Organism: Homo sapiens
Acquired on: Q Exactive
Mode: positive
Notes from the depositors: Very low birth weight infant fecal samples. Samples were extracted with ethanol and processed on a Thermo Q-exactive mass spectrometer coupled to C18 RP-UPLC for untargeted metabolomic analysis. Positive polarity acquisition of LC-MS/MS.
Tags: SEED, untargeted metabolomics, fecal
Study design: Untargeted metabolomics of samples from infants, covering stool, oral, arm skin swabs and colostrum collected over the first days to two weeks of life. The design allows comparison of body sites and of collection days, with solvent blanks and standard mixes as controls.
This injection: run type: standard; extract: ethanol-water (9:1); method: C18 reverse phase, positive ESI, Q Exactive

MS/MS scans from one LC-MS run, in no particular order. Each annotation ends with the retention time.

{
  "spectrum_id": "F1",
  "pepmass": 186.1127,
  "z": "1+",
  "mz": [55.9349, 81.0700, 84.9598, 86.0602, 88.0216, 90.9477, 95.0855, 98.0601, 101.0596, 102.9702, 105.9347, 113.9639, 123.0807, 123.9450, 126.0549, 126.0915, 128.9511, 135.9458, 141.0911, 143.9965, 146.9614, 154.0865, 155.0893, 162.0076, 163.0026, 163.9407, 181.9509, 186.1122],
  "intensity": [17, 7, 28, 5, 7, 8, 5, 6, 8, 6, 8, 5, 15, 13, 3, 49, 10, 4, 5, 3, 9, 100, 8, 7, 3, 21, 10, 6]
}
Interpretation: Ion C9H16NO3+, likely [M+H]+ of C9H15NO3; structure open. Retention 1.7 min.
Peak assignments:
81.0700 = C6H9+
86.0602 = C4H8NO+
95.0855 = C7H11+
98.0601 = C5H8NO+
101.0596 = C5H9O2+
123.0807 = C8H11O+
126.0915 = C7H12NO+
141.0911 = C8H13O2+
154.0865 = C8H12NO2+
186.1122 = C9H16NO3+ (precursor)
Ranked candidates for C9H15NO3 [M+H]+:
methyl 4-(2-oxopyrrolidin-1-yl)butanoate, COC(=O)CCCN1CCCC1=O: 24%
something else: 76%

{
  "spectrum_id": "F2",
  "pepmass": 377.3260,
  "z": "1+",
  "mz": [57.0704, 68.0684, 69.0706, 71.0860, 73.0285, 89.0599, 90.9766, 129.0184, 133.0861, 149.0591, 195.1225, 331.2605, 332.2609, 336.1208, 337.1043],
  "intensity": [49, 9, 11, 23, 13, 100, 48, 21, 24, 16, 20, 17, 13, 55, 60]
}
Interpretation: Ion C21H45O5+, likely [M+H]+ of C21H44O5; structure open. Likely class: Organooxygen compounds. Retention 4.9 min.
Peak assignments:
57.0704 = C4H9+
69.0706 = C5H9+
71.0860 = C5H11+
73.0285 = C3H5O2+
195.1225 = C8H19O5+
Ranked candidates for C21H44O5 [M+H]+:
2-[2-[2-(2-tridecoxyethoxy)ethoxy]ethoxy]ethanol, CCCCCCCCCCCCCOCCOCCOCCOCCO: 52%
something else: 48%

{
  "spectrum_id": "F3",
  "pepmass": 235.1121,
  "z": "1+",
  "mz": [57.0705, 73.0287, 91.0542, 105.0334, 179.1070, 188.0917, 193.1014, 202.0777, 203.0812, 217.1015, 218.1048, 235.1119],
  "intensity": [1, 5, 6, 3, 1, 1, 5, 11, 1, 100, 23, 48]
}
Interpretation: The ion is C17H15O+. Retention 3.9 min.
Peak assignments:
91.0542 = C7H7+
193.1014 = C15H13+
202.0777 = C16H10+•
217.1015 = C17H13+
235.1119 = C17H15O+ (precursor)

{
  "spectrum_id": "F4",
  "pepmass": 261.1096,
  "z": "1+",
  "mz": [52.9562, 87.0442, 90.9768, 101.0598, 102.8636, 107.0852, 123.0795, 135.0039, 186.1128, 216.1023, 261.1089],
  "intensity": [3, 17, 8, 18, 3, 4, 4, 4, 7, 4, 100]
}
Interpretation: Ion C13H18NaO4+, likely [M+Na]+ of C13H18O4; structure open. Another ion of the same compound would help confirm this. Retention 4.5 min.
Peak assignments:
87.0442 = C4H7O2+
101.0598 = C5H9O2+
107.0852 = C8H11+
123.0795 = C8H11O+
261.1089 = C13H18NaO4+ (precursor)

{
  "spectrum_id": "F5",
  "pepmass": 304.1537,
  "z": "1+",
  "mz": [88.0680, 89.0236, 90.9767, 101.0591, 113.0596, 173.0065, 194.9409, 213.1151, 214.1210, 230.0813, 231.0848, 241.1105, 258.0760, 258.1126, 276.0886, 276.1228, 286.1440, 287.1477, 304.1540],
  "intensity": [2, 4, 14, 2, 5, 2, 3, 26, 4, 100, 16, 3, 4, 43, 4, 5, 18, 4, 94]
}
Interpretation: Ion C17H22NO4+, likely [M+H]+ of C17H21NO4; structure open. Retention 2.6 min.
Peak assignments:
113.0596 = C6H9O2+
213.1151 = C14H15NO+•
230.0813 = C13H12NO3+
258.1126 = C15H16NO3+
276.1228 = C15H18NO4+
286.1440 = C17H20NO3+
304.1540 = C17H22NO4+ (precursor)

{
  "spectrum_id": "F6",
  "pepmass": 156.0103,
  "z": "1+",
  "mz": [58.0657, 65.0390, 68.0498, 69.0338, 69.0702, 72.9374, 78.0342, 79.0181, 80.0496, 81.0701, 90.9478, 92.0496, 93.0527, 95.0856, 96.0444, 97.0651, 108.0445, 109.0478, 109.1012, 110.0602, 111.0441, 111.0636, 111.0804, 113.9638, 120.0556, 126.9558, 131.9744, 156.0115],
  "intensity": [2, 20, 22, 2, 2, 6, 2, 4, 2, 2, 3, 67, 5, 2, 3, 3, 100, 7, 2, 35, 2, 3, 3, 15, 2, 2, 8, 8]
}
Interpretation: Sulfanilic acid, Nc1ccc(S(=O)(=O)O)cc1; C6H7NO3S, [M+H-H2O]+. No standard was run. Retention 1.8 min.
Peak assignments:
65.0390 = C5H5+
68.0498 = C4H6N+
92.0496 = C6H6N+ (*c1ccc(N)cc1)
108.0445 = C6H6NO+
113.9638 = C3NO2S+
156.0115 = C6H6NO2S+ (precursor)
Ranked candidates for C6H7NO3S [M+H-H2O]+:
Sulfanilic acid, Nc1ccc(S(=O)(=O)O)cc1: 96%
something else: 4%

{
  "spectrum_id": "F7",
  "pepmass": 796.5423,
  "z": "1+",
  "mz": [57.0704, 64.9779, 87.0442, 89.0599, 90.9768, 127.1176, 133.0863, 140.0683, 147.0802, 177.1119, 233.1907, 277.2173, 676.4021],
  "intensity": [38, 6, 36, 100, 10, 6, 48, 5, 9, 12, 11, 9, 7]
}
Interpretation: Ion C40H78NO14+, likely [M+NH4]+ of C40H74O14; structure open. Likely class: Benzene and substituted derivatives. Retention 4.2 min.
Peak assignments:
57.0704 = C4H9+
87.0442 = C4H7O2+
89.0599 = C4H9O2+
133.0863 = C6H13O3+
147.0802 = C10H11O+
177.1119 = C8H17O4+
233.1907 = C16H25O+
277.2173 = C18H29O2+
Ranked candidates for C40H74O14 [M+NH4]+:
Triton X-100.13, CC(C)(C)CC(C)(C)c1ccc(OCCOCCOCCOCCOCCOCCOCCOCCOCCOCCOCCOCCOCCO)cc1: 48%
CCCCCCCCc1ccc(OCCOCCOCCOCCOCCOCCOCCOCCOCCOCCOCCOCCOCCO)cc1: 15%
something else: 37%

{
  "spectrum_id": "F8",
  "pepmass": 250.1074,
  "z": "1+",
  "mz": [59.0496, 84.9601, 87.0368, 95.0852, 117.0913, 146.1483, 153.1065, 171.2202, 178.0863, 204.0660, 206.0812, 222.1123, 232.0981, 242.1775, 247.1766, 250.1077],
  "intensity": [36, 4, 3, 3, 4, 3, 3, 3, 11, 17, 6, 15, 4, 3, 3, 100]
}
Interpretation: Ion C13H16NO4+, likely [M+H]+ of C13H15NO4; structure open. Retention 1.6 min.
Peak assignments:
59.0496 = C3H7O+
95.0852 = C7H11+
178.0863 = C10H12NO2+
204.0660 = C11H10NO3+
206.0812 = C11H12NO3+
222.1123 = C12H16NO3+
232.0981 = C13H14NO3+
250.1077 = C13H16NO4+ (precursor)

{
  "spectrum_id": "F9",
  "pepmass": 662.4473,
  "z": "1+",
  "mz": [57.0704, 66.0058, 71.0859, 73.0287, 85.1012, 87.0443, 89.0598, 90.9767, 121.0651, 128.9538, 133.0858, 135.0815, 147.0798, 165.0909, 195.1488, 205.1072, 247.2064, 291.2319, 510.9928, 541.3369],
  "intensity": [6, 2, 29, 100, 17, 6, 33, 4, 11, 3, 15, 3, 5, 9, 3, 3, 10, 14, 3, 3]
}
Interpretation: Ion C34H64NO11+, likely [M+NH4]+ of C34H60O11; structure open. Likely class: Benzene and substituted derivatives. Retention 4.7 min.
Peak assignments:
57.0704 = C4H9+
71.0859 = C5H11+
73.0287 = C3H5O2+
85.1012 = C6H13+
87.0443 = C4H7O2+
89.0598 = C4H9O2+
121.0651 = C8H9O+
133.0858 = C6H13O3+
147.0798 = C10H11O+
165.0909 = C10H13O2+
247.2064 = C17H27O+
291.2319 = C19H31O2+
Ranked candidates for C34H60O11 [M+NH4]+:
CCCCCCCCCc1ccc(OCCOCCOCCOCCOCCOCCOCCOCCOCCOC=O)cc1 (in silico): 14%
CCCCCCCCCc1ccc(OCCOCCOCCOCCOCCOCCOCCOCCOCCC(=O)O)cc1: 13%
CCCCCCCCCc1ccc(OCCOCCOCCOCCOCCOCCOCCOCCOCC(=O)OC)cc1: 5%
something else: 68%

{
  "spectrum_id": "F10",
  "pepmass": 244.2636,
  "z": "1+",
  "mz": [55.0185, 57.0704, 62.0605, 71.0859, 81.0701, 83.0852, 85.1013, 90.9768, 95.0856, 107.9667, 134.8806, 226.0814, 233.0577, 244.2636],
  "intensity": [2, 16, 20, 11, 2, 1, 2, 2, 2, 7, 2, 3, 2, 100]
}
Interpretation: Ion C15H34NO+, likely [M+H]+ of C15H33NO; structure open. Retention 3.4 min.
Peak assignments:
57.0704 = C4H9+
62.0605 = C2H8NO+
71.0859 = C5H11+
81.0701 = C6H9+
83.0852 = C6H11+
85.1013 = C6H13+
95.0856 = C7H11+
244.2636 = C15H34NO+ (precursor)
Ranked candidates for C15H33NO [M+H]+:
2-(tridecan-2-ylamino)ethanol, CCCCCCCCCCCC(C)NCCO: 15%
something else: 85%

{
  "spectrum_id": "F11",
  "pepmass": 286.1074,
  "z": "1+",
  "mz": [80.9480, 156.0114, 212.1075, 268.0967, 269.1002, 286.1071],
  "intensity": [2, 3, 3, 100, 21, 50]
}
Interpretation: The ion is C16H16NO4+. Likely class: Coumarins and derivatives. Retention 3.2 min.
Peak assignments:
268.0967 = C16H14NO3+
286.1071 = C16H16NO4+ (precursor)

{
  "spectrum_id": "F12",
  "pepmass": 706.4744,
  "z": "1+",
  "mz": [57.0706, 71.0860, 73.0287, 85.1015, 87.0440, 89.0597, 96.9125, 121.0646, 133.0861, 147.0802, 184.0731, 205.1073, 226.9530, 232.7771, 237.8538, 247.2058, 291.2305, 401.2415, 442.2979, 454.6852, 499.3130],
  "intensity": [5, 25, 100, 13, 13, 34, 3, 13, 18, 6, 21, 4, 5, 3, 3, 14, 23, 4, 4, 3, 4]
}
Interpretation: Ion C36H68NO12+, likely [M+NH4]+ of C36H64O12; structure open. Retention 4.7 min.
Peak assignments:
57.0706 = C4H9+
71.0860 = C5H11+
73.0287 = C3H5O2+
85.1015 = C6H13+
87.0440 = C4H7O2+
89.0597 = C4H9O2+
121.0646 = C8H9O+
133.0861 = C6H13O3+
147.0802 = C10H11O+
184.0731 = C9H12O4+•
247.2058 = C17H27O+
291.2305 = C19H31O2+
Ranked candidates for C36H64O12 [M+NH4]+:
CCCCCCCCCc1ccc(OCCOCCOCCOCCOCCOCCOCCOCCOCCOCCOC=O)cc1 (in silico): 15%
CCCCCCCCCc1ccc(OCCOCCOCCOCCOCCOCCOCCOCCOCCOCC(=O)OC)cc1: 8%
CCCCCCCCCc1ccc(OCCOCCOCCOCCOCCOCCOCCOCCOCCOCCC(=O)O)cc1: 7%
something else: 70%

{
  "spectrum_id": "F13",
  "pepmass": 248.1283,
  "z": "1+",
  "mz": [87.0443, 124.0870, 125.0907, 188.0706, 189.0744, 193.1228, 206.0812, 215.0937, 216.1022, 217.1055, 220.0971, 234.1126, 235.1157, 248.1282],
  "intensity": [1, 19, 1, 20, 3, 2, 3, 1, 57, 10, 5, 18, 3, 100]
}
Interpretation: Ion C14H18NO3+, likely [M+H]+ of C14H17NO3; structure open. Retention 4.1 min.
Peak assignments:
188.0706 = C11H10NO2+
206.0812 = C11H12NO3+
216.1022 = C13H14NO2+
220.0971 = C12H14NO3+
234.1126 = C13H16NO3+
248.1282 = C14H18NO3+ (precursor)

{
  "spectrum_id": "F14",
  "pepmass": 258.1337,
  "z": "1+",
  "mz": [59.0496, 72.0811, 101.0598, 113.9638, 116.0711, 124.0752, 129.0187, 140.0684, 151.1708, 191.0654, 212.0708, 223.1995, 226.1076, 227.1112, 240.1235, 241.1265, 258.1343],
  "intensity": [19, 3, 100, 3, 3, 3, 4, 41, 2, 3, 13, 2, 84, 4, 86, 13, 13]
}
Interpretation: Tentative composition C12H20NO5+. Retention 2.0 min.
Peak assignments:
59.0496 = C3H7O+
101.0598 = C5H9O2+
129.0187 = C5H5O4+
226.1076 = C11H16NO4+
240.1235 = C12H18NO4+
258.1343 = C12H20NO5+ (precursor)
Ranked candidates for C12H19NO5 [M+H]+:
COC(=O)CCCN(C)C(=O)C(C)=C(C)C(=O)O: 6%
COC(=O)C1CCCN1C(=O)C(C)C(C)C(=O)O: 4%
COC(=O)CCCNC(=O)C1C(C(=O)O)C1(C)C: 3%
something else: 87%

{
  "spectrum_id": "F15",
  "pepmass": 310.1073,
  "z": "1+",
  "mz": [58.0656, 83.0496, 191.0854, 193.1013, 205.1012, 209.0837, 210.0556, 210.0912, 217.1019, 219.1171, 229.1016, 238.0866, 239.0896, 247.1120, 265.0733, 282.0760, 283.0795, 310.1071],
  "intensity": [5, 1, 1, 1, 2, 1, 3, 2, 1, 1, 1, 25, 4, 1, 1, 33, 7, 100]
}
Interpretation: Tentative composition C18H16NO4+. Retention 2.3 min.
Peak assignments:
58.0656 = C3H8N+
191.0854 = C15H11+
205.1012 = C16H13+
210.0556 = C13H8NO2+
210.0912 = C14H12NO+
238.0866 = C15H12NO2+
282.0760 = C16H12NO4+
310.1071 = C18H16NO4+ (precursor)
